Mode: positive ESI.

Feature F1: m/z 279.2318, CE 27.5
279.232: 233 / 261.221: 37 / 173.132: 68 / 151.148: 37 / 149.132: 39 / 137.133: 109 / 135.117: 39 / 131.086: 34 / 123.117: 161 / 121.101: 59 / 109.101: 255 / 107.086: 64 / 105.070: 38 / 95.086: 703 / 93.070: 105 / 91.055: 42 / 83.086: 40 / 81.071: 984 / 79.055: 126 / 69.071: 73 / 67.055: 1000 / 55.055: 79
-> The ion is C18H31O2+. Class: Fatty Acyls.
Fragment ions: 279.232 C18H31O2+ precursor; 137.133 C10H17+ loss of C8H14O2; 123.117 C9H15+ loss of C9H16O2; 121.101 C9H13+ loss of C9H18O2; 109.101 C8H13+ loss of C10H18O2; 107.086 C8H11+ loss of C10H20O2; 95.086 C7H11+ loss of C11H20O2; 93.070 C7H9+ loss of C11H22O2; 91.055 C7H7+ loss of C11H24O2; 83.086 C6H11+ loss of C12H20O2; 81.071 C6H9+ loss of C12H22O2; 79.055 C6H7+; 69.071 C5H9+; 67.055 C5H7+; 55.055 C4H7+

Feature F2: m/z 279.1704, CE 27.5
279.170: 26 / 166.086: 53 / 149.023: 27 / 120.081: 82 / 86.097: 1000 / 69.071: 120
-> Likely formula C15H22N2O3 ([M+H]+, ion C15H23N2O3+). Class: Carboxylic acids and derivatives.
Fragment ions: 279.170 C15H23N2O3+ precursor; 166.086 C9H12NO2+ loss of C6H11NO; 120.081 C8H10N+ loss of C7H13NO3; 86.097 C5H12N+ loss of C10H11NO3; 69.071 C5H9+
Possible structures for C15H22N2O3 [M+H]+ (probability): 17% H-Ile-Phe, CCC(C)C(N)C(=O)NC(Cc1ccccc1)C(=O)O; 6% H-Leu-Phe-OH, CC(C)CC(N)C(=O)NC(Cc1ccccc1)C(=O)O; 77% something else

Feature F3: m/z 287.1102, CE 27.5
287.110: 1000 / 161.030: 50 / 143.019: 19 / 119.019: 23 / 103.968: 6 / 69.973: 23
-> Not annotated.

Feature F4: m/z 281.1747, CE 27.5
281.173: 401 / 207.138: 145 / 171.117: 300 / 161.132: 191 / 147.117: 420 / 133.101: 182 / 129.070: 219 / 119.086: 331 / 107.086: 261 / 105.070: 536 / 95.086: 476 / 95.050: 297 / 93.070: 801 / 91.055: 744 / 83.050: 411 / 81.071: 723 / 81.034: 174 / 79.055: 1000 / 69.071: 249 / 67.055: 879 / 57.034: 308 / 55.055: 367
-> The ion is C16H25O4+.
Fragment ions: 281.173 C16H25O4+ precursor; 207.138 C13H19O2+ loss of C3H6O2; 171.117 C13H15+ loss of C3H10O4; 161.132 C12H17+ loss of C4H8O4; 147.117 C11H15+ loss of C5H10O4; 133.101 C10H13+ loss of C6H12O4; 129.070 C10H9+ loss of C6H16O4; 119.086 C9H11+ loss of C7H14O4; 107.086 C8H11+ loss of C8H14O4; 105.070 C8H9+ loss of C8H16O4; 95.086 C7H11+ loss of C9H14O4; 95.050 C6H7O+ loss of C10H18O3; 93.070 C7H9+ loss of C9H16O4; 91.055 C7H7+ loss of C9H18O4; 83.050 C5H7O+ loss of C11H18O3; 81.071 C6H9+; 81.034 C5H5O+; 79.055 C6H7+; 69.071 C5H9+; 67.055 C5H7+; 57.034 C3H5O+; 55.055 C4H7+

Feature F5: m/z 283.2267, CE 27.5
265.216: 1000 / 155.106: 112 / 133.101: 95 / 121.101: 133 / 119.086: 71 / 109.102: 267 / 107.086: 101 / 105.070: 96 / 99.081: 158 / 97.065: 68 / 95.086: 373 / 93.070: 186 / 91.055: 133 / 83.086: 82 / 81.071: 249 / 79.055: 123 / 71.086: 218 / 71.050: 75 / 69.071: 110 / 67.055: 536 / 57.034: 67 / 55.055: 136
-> The ion is C17H31O3+.
Fragment ions: 265.216 C17H29O2+ loss of H2O; 155.106 C9H15O2+ loss of C8H16O; 133.101 C10H13+ loss of C7H18O3; 121.101 C9H13+ loss of C8H18O3; 119.086 C9H11+ loss of C8H20O3; 109.102 C8H13+ loss of C9H18O3; 107.086 C8H11+ loss of C9H20O3; 105.070 C8H9+ loss of C9H22O3; 99.081 C6H11O+ loss of C11H20O2; 97.065 C6H9O+ loss of C11H22O2; 95.086 C7H11+ loss of C10H20O3; 93.070 C7H9+ loss of C10H22O3; 91.055 C7H7+ loss of C10H24O3; 83.086 C6H11+; 81.071 C6H9+; 79.055 C6H7+; 71.086 C5H11+; 71.050 C4H7O+; 69.071 C5H9+; 67.055 C5H7+; 57.034 C3H5O+; 55.055 C4H7+

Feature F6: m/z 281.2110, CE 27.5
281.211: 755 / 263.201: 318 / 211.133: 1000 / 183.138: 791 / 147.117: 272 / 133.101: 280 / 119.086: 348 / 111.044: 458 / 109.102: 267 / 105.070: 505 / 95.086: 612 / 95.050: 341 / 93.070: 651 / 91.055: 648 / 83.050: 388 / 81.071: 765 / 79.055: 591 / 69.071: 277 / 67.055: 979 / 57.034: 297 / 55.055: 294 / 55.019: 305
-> The ion is C17H29O3+.
Fragment ions: 281.211 C17H29O3+ precursor; 263.201 C17H27O2+ loss of H2O; 211.133 C12H19O3+ loss of C5H10; 183.138 C11H19O2+ loss of C6H10O; 147.117 C11H15+ loss of C6H14O3; 133.101 C10H13+ loss of C7H16O3; 119.086 C9H11+ loss of C8H18O3; 111.044 C6H7O2+ loss of C11H22O; 109.102 C8H13+ loss of C9H16O3; 105.070 C8H9+ loss of C9H20O3; 95.086 C7H11+ loss of C10H18O3; 95.050 C6H7O+ loss of C11H22O2; 93.070 C7H9+ loss of C10H20O3; 91.055 C7H7+ loss of C10H22O3; 83.050 C5H7O+ loss of C12H22O2; 81.071 C6H9+; 79.055 C6H7+; 69.071 C5H9+; 67.055 C5H7+; 57.034 C3H5O+; 55.055 C4H7+; 55.019 C3H3O+

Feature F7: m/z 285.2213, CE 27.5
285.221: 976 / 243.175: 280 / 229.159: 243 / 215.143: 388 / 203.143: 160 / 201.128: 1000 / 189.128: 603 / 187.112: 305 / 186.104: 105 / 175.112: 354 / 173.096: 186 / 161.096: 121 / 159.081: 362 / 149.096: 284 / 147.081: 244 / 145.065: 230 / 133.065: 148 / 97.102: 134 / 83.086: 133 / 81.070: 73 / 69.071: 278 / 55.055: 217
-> The ion is C20H29O+. Class: Prenol lipids.
Fragment ions: 285.221 C20H29O+ precursor; 243.175 C17H23O+ loss of C3H6; 229.159 C16H21O+ loss of C4H8; 215.143 C15H19O+ loss of C5H10; 203.143 C14H19O+ loss of C6H10; 201.128 C14H17O+ loss of C6H12; 189.128 C13H17O+ loss of C7H12; 187.112 C13H15O+ loss of C7H14; 186.104 C13H14O+•; 175.112 C12H15O+ loss of C8H14; 173.096 C12H13O+ loss of C8H16; 161.096 C11H13O+ loss of C9H16; 159.081 C11H11O+ loss of C9H18; 149.096 C10H13O+ loss of C10H16; 147.081 C10H11O+ loss of C10H18; 145.065 C10H9O+ loss of C10H20; 133.065 C9H9O+ loss of C11H20; 97.102 C7H13+ loss of C13H16O; 83.086 C6H11+; 81.070 C6H9+; 69.071 C5H9+; 55.055 C4H7+

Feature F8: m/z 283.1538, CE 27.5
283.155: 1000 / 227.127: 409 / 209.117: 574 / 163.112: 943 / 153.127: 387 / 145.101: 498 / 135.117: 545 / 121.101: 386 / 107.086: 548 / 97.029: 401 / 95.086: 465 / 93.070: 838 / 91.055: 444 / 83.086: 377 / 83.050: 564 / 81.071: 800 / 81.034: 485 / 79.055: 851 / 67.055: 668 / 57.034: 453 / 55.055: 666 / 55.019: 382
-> Likely formula C15H22O5 ([M+H]+, ion C15H23O5+).
Fragment ions: 283.155 C15H23O5+ precursor; 209.117 C12H17O3+ loss of C3H6O2; 163.112 C11H15O+ loss of C4H8O4; 153.127 C10H17O+ loss of C5H6O4; 145.101 C11H13+ loss of C4H10O5; 135.117 C10H15+ loss of C5H8O5; 121.101 C9H13+ loss of C6H10O5; 107.086 C8H11+ loss of C7H12O5; 97.029 C5H5O2+ loss of C10H18O3; 95.086 C7H11+ loss of C8H12O5; 93.070 C7H9+ loss of C8H14O5; 91.055 C7H7+ loss of C8H16O5; 83.086 C6H11+; 83.050 C5H7O+; 81.071 C6H9+; 81.034 C5H5O+; 79.055 C6H7+; 67.055 C5H7+; 57.034 C3H5O+; 55.055 C4H7+; 55.019 C3H3O+

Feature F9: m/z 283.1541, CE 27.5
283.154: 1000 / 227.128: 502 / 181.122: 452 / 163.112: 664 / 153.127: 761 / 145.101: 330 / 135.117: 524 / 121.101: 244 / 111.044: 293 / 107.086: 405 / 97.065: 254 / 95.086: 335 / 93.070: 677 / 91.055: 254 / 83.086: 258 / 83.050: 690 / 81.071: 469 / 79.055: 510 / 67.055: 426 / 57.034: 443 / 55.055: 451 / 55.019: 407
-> The ion is C15H23O5+.
Fragment ions: 283.154 C15H23O5+ precursor; 227.128 C12H19O4+ loss of C3H4O; 181.122 C11H17O2+ loss of C4H6O3; 163.112 C11H15O+ loss of C4H8O4; 153.127 C10H17O+ loss of C5H6O4; 145.101 C11H13+ loss of C4H10O5; 135.117 C10H15+ loss of C5H8O5; 121.101 C9H13+ loss of C6H10O5; 111.044 C6H7O2+ loss of C9H16O3; 107.086 C8H11+ loss of C7H12O5; 97.065 C6H9O+ loss of C9H14O4; 95.086 C7H11+ loss of C8H12O5; 93.070 C7H9+ loss of C8H14O5; 91.055 C7H7+ loss of C8H16O5; 83.086 C6H11+; 83.050 C5H7O+; 81.071 C6H9+; 79.055 C6H7+; 67.055 C5H7+; 57.034 C3H5O+; 55.055 C4H7+; 55.019 C3H3O+

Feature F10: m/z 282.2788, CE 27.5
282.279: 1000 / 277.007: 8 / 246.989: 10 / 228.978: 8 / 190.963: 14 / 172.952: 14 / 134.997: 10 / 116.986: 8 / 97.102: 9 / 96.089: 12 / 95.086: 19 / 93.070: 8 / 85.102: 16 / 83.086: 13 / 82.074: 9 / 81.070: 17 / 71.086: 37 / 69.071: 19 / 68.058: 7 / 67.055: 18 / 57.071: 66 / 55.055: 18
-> The ion is C18H36NO+.
Fragment ions: 282.279 C18H36NO+ precursor; 97.102 C7H13+ loss of C11H23NO; 95.086 C7H11+ loss of C11H25NO; 93.070 C7H9+ loss of C11H27NO; 85.102 C6H13+ loss of C12H23NO; 83.086 C6H11+ loss of C12H25NO; 81.070 C6H9+; 71.086 C5H11+; 69.071 C5H9+; 67.055 C5H7+; 57.071 C4H9+; 55.055 C4H7+

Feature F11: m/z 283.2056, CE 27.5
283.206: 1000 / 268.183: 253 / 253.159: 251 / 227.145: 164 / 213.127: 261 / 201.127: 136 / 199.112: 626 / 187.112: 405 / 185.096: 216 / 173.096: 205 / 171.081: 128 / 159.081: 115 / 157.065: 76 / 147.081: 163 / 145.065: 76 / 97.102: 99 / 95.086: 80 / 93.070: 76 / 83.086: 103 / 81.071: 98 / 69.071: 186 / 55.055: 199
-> The ion is C20H27O+. Class: Prenol lipids.
Fragment ions: 283.206 C20H27O+ precursor; 268.183 C19H24O+•; 253.159 C18H21O+ loss of C2H6; 213.127 C15H17O+ loss of C5H10; 201.127 C14H17O+ loss of C6H10; 199.112 C14H15O+ loss of C6H12; 187.112 C13H15O+ loss of C7H12; 185.096 C13H13O+ loss of C7H14; 173.096 C12H13O+ loss of C8H14; 171.081 C12H11O+ loss of C8H16; 159.081 C11H11O+ loss of C9H16; 157.065 C11H9O+ loss of C9H18; 147.081 C10H11O+ loss of C10H16; 145.065 C10H9O+ loss of C10H18; 97.102 C7H13+ loss of C13H14O; 95.086 C7H11+ loss of C13H16O; 93.070 C7H9+ loss of C13H18O; 83.086 C6H11+; 81.071 C6H9+; 69.071 C5H9+; 55.055 C4H7+
Possible structures for C20H28O2 [M+H-H2O]+ (probability): 27% Spruceanol, C=Cc1c(C)c(O)cc2c1CCC1C2(C)CCC(O)C1(C)C; 73% something else

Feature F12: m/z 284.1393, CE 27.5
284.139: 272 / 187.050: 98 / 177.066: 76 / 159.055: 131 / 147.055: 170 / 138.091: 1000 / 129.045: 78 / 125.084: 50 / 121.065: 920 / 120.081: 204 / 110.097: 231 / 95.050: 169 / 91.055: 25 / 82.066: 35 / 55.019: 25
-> The ion is C16H18N3O2+. Class: Diazanaphthalenes.
Fragment ions: 284.139 C16H18N3O2+ precursor; 187.050 C10H7N2O2+ loss of C6H11N; 177.066 C9H9N2O2+ loss of C7H9N; 159.055 C9H7N2O+ loss of C7H11NO; 147.055 C8H7N2O+ loss of C8H11NO; 138.091 C8H12NO+ loss of C8H6N2O; 129.045 C8H5N2+ loss of C8H13NO2; 121.065 C8H9O+ loss of C8H9N3O; 120.081 C8H10N+ loss of C8H8N2O2; 110.097 C7H12N+ loss of C9H6N2O2; 95.050 C6H7O+ loss of C10H11N3O

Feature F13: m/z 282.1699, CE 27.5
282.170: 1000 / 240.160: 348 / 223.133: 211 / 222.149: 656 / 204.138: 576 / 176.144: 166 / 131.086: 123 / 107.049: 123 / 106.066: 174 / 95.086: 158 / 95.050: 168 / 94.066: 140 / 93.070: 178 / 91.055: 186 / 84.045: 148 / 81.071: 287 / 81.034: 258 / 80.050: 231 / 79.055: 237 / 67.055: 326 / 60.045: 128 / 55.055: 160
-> The ion is C15H24NO4+.
Fragment ions: 282.170 C15H24NO4+ precursor; 240.160 C13H22NO3+ loss of C2H2O; 223.133 C13H19O3+ loss of C2H5NO; 222.149 C13H20NO2+ loss of C2H4O2; 204.138 C13H18NO+ loss of C2H6O3; 176.144 C12H18N+ loss of C3H6O4; 131.086 C10H11+ loss of C5H13NO4; 107.049 C7H7O+ loss of C8H17NO3; 106.066 C7H8N+ loss of C8H16O4; 95.086 C7H11+ loss of C8H13NO4; 95.050 C6H7O+ loss of C9H17NO3; 94.066 C6H8N+ loss of C9H16O4; 93.070 C7H9+ loss of C8H15NO4; 91.055 C7H7+ loss of C8H17NO4; 84.045 C4H6NO+ loss of C11H18O3; 81.071 C6H9+; 81.034 C5H5O+; 80.050 C5H6N+; 79.055 C6H7+; 67.055 C5H7+; 60.045 C2H6NO+; 55.055 C4H7+

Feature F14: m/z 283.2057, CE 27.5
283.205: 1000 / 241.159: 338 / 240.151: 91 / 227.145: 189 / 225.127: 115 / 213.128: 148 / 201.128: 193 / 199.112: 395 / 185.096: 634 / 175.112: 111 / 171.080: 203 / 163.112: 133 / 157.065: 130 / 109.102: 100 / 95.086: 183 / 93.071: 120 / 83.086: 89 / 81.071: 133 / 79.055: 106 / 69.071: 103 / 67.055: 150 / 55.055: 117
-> The ion is C20H27O+.
Fragment ions: 283.205 C20H27O+ precursor; 241.159 C17H21O+ loss of C3H6; 240.151 C17H20O+•; 227.145 C16H19O+ loss of C4H8; 225.127 C16H17O+ loss of C4H10; 213.128 C15H17O+ loss of C5H10; 201.128 C14H17O+ loss of C6H10; 199.112 C14H15O+ loss of C6H12; 185.096 C13H13O+ loss of C7H14; 175.112 C12H15O+ loss of C8H12; 171.080 C12H11O+ loss of C8H16; 163.112 C11H15O+ loss of C9H12; 157.065 C11H9O+ loss of C9H18; 109.102 C8H13+ loss of C12H14O; 95.086 C7H11+ loss of C13H16O; 93.071 C7H9+ loss of C13H18O; 83.086 C6H11+; 81.071 C6H9+; 79.055 C6H7+; 69.071 C5H9+; 67.055 C5H7+; 55.055 C4H7+

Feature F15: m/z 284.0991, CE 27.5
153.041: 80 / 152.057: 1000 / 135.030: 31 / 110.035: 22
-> Likely formula C10H13N5O5 ([M+H]+, ion C10H14N5O5+). Class: Purine nucleosides.
Fragment ions: 153.041 C5H5N4O2+ loss of C5H9NO3; 152.057 C5H6N5O+ loss of C5H8O4
Possible structures for C10H13N5O5 [M+H]+ (probability): 43% Guanosine, Nc1nc2c(ncn2C2OC(CO)C(O)C2O)c(=O)[nH]1; 57% something else

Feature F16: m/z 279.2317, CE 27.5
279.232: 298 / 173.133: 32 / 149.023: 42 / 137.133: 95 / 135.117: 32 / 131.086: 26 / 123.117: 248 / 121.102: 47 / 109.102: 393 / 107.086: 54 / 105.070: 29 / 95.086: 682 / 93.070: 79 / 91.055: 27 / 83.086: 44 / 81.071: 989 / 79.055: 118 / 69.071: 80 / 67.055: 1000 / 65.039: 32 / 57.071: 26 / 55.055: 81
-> The ion is C18H31O2+. Class: Fatty Acyls.
Fragment ions: 279.232 C18H31O2+ precursor; 137.133 C10H17+ loss of C8H14O2; 123.117 C9H15+ loss of C9H16O2; 121.102 C9H13+ loss of C9H18O2; 109.102 C8H13+ loss of C10H18O2; 107.086 C8H11+ loss of C10H20O2; 95.086 C7H11+ loss of C11H20O2; 93.070 C7H9+ loss of C11H22O2; 83.086 C6H11+ loss of C12H20O2; 81.071 C6H9+ loss of C12H22O2; 79.055 C6H7+; 69.071 C5H9+; 67.055 C5H7+; 55.055 C4H7+

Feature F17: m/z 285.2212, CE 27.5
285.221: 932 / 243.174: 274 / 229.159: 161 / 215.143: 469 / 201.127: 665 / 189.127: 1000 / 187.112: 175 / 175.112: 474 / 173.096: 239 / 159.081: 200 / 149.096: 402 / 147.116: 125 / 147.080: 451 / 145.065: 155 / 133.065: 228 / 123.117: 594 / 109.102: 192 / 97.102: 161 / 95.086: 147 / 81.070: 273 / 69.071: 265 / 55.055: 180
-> The ion is C20H29O+. Class: Prenol lipids.
Fragment ions: 285.221 C20H29O+ precursor; 243.174 C17H23O+ loss of C3H6; 229.159 C16H21O+ loss of C4H8; 215.143 C15H19O+ loss of C5H10; 201.127 C14H17O+ loss of C6H12; 189.127 C13H17O+ loss of C7H12; 187.112 C13H15O+ loss of C7H14; 175.112 C12H15O+ loss of C8H14; 173.096 C12H13O+ loss of C8H16; 159.081 C11H11O+ loss of C9H18; 149.096 C10H13O+ loss of C10H16; 147.116 C11H15+ loss of C9H14O; 147.080 C10H11O+ loss of C10H18; 145.065 C10H9O+ loss of C10H20; 133.065 C9H9O+ loss of C11H20; 123.117 C9H15+ loss of C11H14O; 109.102 C8H13+ loss of C12H16O; 97.102 C7H13+ loss of C13H16O; 95.086 C7H11+ loss of C13H18O; 81.070 C6H9+; 69.071 C5H9+; 55.055 C4H7+

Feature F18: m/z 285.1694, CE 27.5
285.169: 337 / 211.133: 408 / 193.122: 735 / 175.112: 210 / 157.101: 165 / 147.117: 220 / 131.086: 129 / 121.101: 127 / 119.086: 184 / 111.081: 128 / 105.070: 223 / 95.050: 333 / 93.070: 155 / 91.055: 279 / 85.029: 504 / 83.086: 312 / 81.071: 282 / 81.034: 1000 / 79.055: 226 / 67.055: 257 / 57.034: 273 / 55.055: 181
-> Likely formula C15H24O5 ([M+H]+, ion C15H25O5+). Class: Fatty Acyls.
Fragment ions: 285.169 C15H25O5+ precursor; 211.133 C12H19O3+ loss of C3H6O2; 193.122 C12H17O2+ loss of C3H8O3; 175.112 C12H15O+ loss of C3H10O4; 157.101 C12H13+ loss of C3H12O5; 147.117 C11H15+ loss of C4H10O5; 131.086 C10H11+ loss of C5H14O5; 121.101 C9H13+ loss of C6H12O5; 119.086 C9H11+ loss of C6H14O5; 111.081 C7H11O+ loss of C8H14O4; 105.070 C8H9+ loss of C7H16O5; 95.050 C6H7O+ loss of C9H18O4; 93.070 C7H9+ loss of C8H16O5; 91.055 C7H7+ loss of C8H18O5; 85.029 C4H5O2+; 83.086 C6H11+; 81.071 C6H9+; 81.034 C5H5O+; 79.055 C6H7+; 67.055 C5H7+; 57.034 C3H5O+; 55.055 C4H7+
Possible structures for C15H24O5 [M+H]+ (probability): 11% O=C(CCCCCCCc1ccco1)OCC(O)CO (in silico); 10% CCC=CCC1C(=O)CCC1CC(=O)OCC(O)CO; 79% something else

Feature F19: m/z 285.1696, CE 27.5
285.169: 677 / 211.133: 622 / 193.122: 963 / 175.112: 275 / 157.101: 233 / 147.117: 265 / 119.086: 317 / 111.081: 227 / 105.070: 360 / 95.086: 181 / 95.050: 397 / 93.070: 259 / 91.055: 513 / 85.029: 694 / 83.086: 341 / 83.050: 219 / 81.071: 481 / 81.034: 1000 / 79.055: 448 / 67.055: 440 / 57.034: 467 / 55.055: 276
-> Likely formula C15H24O5 ([M+H]+, ion C15H25O5+). Class: Fatty Acyls.
Fragment ions: 285.169 C15H25O5+ precursor; 211.133 C12H19O3+ loss of C3H6O2; 193.122 C12H17O2+ loss of C3H8O3; 175.112 C12H15O+ loss of C3H10O4; 157.101 C12H13+ loss of C3H12O5; 147.117 C11H15+ loss of C4H10O5; 119.086 C9H11+ loss of C6H14O5; 111.081 C7H11O+ loss of C8H14O4; 105.070 C8H9+ loss of C7H16O5; 95.086 C7H11+ loss of C8H14O5; 95.050 C6H7O+ loss of C9H18O4; 93.070 C7H9+ loss of C8H16O5; 91.055 C7H7+ loss of C8H18O5; 85.029 C4H5O2+; 83.086 C6H11+; 83.050 C5H7O+; 81.071 C6H9+; 81.034 C5H5O+; 79.055 C6H7+; 67.055 C5H7+; 57.034 C3H5O+; 55.055 C4H7+
Possible structures for C15H24O5 [M+H]+ (probability): 11% O=C(CCCCCCCc1ccco1)OCC(O)CO (in silico); 10% CCC=CCC1C(=O)CCC1CC(=O)OCC(O)CO; 79% something else

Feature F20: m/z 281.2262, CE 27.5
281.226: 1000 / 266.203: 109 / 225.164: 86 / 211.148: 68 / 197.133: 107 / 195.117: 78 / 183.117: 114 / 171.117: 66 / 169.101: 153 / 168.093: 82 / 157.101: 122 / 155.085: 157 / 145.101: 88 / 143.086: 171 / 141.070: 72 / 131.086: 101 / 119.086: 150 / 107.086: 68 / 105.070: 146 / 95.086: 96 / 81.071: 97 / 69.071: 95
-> The ion is C21H29+.
Fragment ions: 281.226 C21H29+ precursor; 266.203 C20H26+•; 225.164 C17H21+ loss of C4H8; 211.148 C16H19+ loss of C5H10; 197.133 C15H17+ loss of C6H12; 195.117 C15H15+ loss of C6H14; 183.117 C14H15+ loss of C7H14; 171.117 C13H15+ loss of C8H14; 169.101 C13H13+ loss of C8H16; 168.093 C13H12+•; 157.101 C12H13+ loss of C9H16; 155.085 C12H11+ loss of C9H18; 145.101 C11H13+ loss of C10H16; 143.086 C11H11+ loss of C10H18; 141.070 C11H9+ loss of C10H20; 131.086 C10H11+ loss of C11H18; 119.086 C9H11+ loss of C12H18; 107.086 C8H11+ loss of C13H18; 105.070 C8H9+ loss of C13H20; 95.086 C7H11+ loss of C14H18; 81.071 C6H9+; 69.071 C5H9+

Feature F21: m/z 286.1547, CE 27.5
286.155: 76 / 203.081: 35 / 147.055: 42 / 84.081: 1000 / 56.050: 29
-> Likely formula C16H19N3O2 ([M+H]+, ion C16H20N3O2+).
Fragment ions: 286.155 C16H20N3O2+ precursor; 147.055 C8H7N2O+ loss of C8H13NO; 84.081 C5H10N+
Possible structures for C16H19N3O2 [M+H]+ (probability): 14% 4-[2-(piperidin-2-ylmethyl)pyrimidin-5-yl]oxyphenol, Oc1ccc(Oc2cnc(CC3CCCCN3)nc2)cc1; 6% 2-[2-(piperidin-2-ylmethyl)pyrimidin-5-yl]oxyphenol, Oc1ccccc1Oc1cnc(CC2CCCCN2)nc1; 6% 3-[2-(piperidin-2-ylmethyl)pyrimidin-5-yl]oxyphenol, Oc1cccc(Oc2cnc(CC3CCCCN3)nc2)c1; 74% something else

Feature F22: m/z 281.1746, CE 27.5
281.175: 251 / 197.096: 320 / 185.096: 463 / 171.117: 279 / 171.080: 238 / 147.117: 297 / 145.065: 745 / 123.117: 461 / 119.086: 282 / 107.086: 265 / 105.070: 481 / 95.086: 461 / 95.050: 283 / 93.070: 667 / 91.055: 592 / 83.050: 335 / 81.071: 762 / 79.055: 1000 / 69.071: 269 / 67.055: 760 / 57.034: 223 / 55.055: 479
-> The ion is C16H25O4+.
Fragment ions: 281.175 C16H25O4+ precursor; 197.096 C14H13O+ loss of C2H12O3; 185.096 C13H13O+ loss of C3H12O3; 171.117 C13H15+ loss of C3H10O4; 147.117 C11H15+ loss of C5H10O4; 145.065 C10H9O+ loss of C6H16O3; 123.117 C9H15+ loss of C7H10O4; 119.086 C9H11+ loss of C7H14O4; 107.086 C8H11+ loss of C8H14O4; 105.070 C8H9+ loss of C8H16O4; 95.086 C7H11+ loss of C9H14O4; 95.050 C6H7O+ loss of C10H18O3; 93.070 C7H9+ loss of C9H16O4; 91.055 C7H7+ loss of C9H18O4; 83.050 C5H7O+ loss of C11H18O3; 81.071 C6H9+; 79.055 C6H7+; 69.071 C5H9+; 67.055 C5H7+; 57.034 C3H5O+; 55.055 C4H7+

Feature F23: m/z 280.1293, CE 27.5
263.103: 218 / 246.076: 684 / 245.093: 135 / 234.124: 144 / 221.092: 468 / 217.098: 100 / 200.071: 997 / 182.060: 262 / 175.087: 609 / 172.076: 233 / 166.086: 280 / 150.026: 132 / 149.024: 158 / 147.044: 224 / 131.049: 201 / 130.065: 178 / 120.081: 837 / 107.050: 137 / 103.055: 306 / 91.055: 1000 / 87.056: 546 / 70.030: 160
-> Level 2: asparaginyl-phenylalanine | C13H17N3O4 | [M+H]+ | NC(=O)CC(N)C(=O)NC(Cc1ccccc1)C(=O)O. Belongs to Carboxylic acids and derivatives.
Fragment ions: 263.103 C13H15N2O4+ loss of NH3; 245.093 C13H13N2O3+ loss of H2O + NH3; 234.124 C12H16N3O2+ loss of CH2O2; 221.092 C11H13N2O3+ (*C(N)C(=O)NC(Cc1ccccc1)C(=O)O); 217.098 C12H13N2O2+ loss of CH5NO2; 200.071 C12H10NO2+ loss of CH8N2O2; 182.060 C12H8NO+ loss of CH10N2O3; 175.087 C10H11N2O+ loss of C3H7NO3; 172.076 C11H10NO+ loss of C2H8N2O3; 166.086 C9H12NO2+ (*NC(Cc1ccccc1)C(=O)O); 149.024 C8H5O3+ loss of C5H13N3O; 131.049 C9H7O+ loss of C4H11N3O3; 130.065 C9H8N+ loss of C4H10N2O4; 120.081 C8H10N+ phenylalanine immonium; 107.050 C7H7O+ loss of C6H11N3O3; 103.055 C8H7+ loss of C5H11N3O4; 91.055 C7H7+ benzyl/tropylium; 87.056 C3H7N2O+ loss of C10H11NO3

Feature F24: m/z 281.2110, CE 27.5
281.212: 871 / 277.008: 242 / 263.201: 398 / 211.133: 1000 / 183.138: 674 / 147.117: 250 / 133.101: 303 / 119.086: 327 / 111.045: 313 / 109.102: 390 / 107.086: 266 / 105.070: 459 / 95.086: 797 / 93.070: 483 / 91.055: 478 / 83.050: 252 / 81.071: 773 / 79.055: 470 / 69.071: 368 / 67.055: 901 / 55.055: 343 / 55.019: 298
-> The ion is C17H29O3+.
Fragment ions: 281.212 C17H29O3+ precursor; 263.201 C17H27O2+ loss of H2O; 211.133 C12H19O3+ loss of C5H10; 183.138 C11H19O2+ loss of C6H10O; 147.117 C11H15+ loss of C6H14O3; 133.101 C10H13+ loss of C7H16O3; 119.086 C9H11+ loss of C8H18O3; 111.045 C6H7O2+ loss of C11H22O; 109.102 C8H13+ loss of C9H16O3; 107.086 C8H11+ loss of C9H18O3; 105.070 C8H9+ loss of C9H20O3; 95.086 C7H11+ loss of C10H18O3; 93.070 C7H9+ loss of C10H20O3; 91.055 C7H7+ loss of C10H22O3; 83.050 C5H7O+ loss of C12H22O2; 81.071 C6H9+; 79.055 C6H7+; 69.071 C5H9+; 67.055 C5H7+; 55.055 C4H7+; 55.019 C3H3O+

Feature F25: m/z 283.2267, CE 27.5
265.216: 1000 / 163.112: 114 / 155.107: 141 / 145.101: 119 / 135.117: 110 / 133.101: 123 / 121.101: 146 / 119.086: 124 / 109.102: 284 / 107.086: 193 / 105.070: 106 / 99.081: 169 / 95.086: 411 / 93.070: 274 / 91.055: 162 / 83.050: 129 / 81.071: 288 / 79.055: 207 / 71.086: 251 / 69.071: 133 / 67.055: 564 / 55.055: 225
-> The ion is C17H31O3+.
Fragment ions: 265.216 C17H29O2+ loss of H2O; 155.107 C9H15O2+ loss of C8H16O; 145.101 C11H13+ loss of C6H18O3; 135.117 C10H15+ loss of C7H16O3; 133.101 C10H13+ loss of C7H18O3; 121.101 C9H13+ loss of C8H18O3; 119.086 C9H11+ loss of C8H20O3; 109.102 C8H13+ loss of C9H18O3; 107.086 C8H11+ loss of C9H20O3; 105.070 C8H9+ loss of C9H22O3; 99.081 C6H11O+ loss of C11H20O2; 95.086 C7H11+ loss of C10H20O3; 93.070 C7H9+ loss of C10H22O3; 91.055 C7H7+ loss of C10H24O3; 83.050 C5H7O+; 81.071 C6H9+; 79.055 C6H7+; 71.086 C5H11+; 69.071 C5H9+; 67.055 C5H7+; 55.055 C4H7+

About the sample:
Study organism: Hydrangea macrophylla
Mass spectrometer: Q Exactive
Data set: Reference metabolome of Hydrangea macrophylla, several tissues, redundant spectra removed
